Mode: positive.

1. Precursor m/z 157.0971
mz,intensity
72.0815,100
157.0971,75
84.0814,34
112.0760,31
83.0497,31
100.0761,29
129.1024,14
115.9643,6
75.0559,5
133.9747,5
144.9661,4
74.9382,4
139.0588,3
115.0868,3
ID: Likely formula C7H12N2O2 ([M+H]+, ion C7H13N2O2+). Class: Carboxylic acids and derivatives. Elutes at 4.0 min.
Structure candidates for C7H12N2O2 [M+H]+, most likely first: CC(C)C1NC(=O)CNC1=O (0.10) | 3-propylpiperazine-2,5-dione, CCCC1NC(=O)CNC1=O (0.03) | other (0.87)

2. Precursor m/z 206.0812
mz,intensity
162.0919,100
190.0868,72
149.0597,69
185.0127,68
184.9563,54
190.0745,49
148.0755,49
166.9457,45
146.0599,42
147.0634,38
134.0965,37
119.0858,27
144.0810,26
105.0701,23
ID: Assigned ions: 162.0919 C10H12NO+, 149.0597 C9H9O2+, 148.0755 C9H10NO+, 146.0599 C9H8NO+. Likely formula C11H11NO3 ([M+H]+, ion C11H12NO3+). Elutes at 4.0 min.

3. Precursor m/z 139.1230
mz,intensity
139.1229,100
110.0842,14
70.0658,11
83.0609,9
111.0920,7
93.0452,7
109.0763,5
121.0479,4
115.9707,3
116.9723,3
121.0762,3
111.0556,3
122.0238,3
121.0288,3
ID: Assigned ions: 111.0920 C6H11N2+, 83.0609 C4H7N2+, 70.0658 C4H8N+. The ion is C8H15N2+. Elutes at 4.0 min.

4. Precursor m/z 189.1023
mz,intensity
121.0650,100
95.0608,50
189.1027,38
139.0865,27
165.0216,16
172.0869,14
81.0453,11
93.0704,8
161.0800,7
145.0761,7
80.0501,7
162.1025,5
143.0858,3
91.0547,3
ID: Fragment formulas: 139.0865 C7H11N2O+, 121.0650 C8H9O+, 95.0608 C5H7N2+, 81.0453 C4H5N2+. The ion is C11H13N2O+. Elutes at 4.1 min.

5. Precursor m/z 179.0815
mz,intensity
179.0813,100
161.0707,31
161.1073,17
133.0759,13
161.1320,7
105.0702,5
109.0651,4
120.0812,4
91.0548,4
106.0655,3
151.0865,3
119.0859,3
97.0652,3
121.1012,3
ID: Main product ions: 161.0707 C9H9N2O+, 133.0759 C8H9N2+. The ion is C9H11N2O2+. Elutes at 4.2 min.

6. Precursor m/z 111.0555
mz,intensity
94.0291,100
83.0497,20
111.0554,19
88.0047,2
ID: Likely formula C5H6N2O ([M+H]+, ion C5H7N2O+). Elutes at 4.2 min.

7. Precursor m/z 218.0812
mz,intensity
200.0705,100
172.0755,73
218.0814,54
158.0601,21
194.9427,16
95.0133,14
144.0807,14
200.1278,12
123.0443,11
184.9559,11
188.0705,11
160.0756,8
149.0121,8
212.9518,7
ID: Fragments: 200.0705 C12H10NO2+, 172.0755 C11H10NO+. Likely formula C12H11NO3 ([M+H]+, ion C12H12NO3+). Elutes at 4.2 min.

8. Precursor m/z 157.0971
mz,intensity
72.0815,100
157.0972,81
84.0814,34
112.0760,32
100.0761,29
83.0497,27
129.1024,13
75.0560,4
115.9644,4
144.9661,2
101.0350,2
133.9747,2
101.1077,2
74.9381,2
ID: Main product ions: 112.0760 C6H10NO+, 84.0814 C5H10N+, 72.0815 C4H10N+. Likely formula C7H12N2O2 ([M+H]+, ion C7H13N2O2+). Class: Carboxylic acids and derivatives. Elutes at 4.4 min.
Structure candidates for C7H12N2O2 [M+H]+, most likely first: CC(C)C1NC(=O)CNC1=O (0.10) | 3-propylpiperazine-2,5-dione, CCCC1NC(=O)CNC1=O (0.03) | other (0.87)

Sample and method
Mass spectrometer: Q Exactive
Study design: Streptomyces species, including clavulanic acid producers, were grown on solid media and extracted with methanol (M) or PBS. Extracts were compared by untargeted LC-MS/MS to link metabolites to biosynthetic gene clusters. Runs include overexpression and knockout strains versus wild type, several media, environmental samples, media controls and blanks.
Extract: methanol
Run type: medium control
Medium: YMS
Project: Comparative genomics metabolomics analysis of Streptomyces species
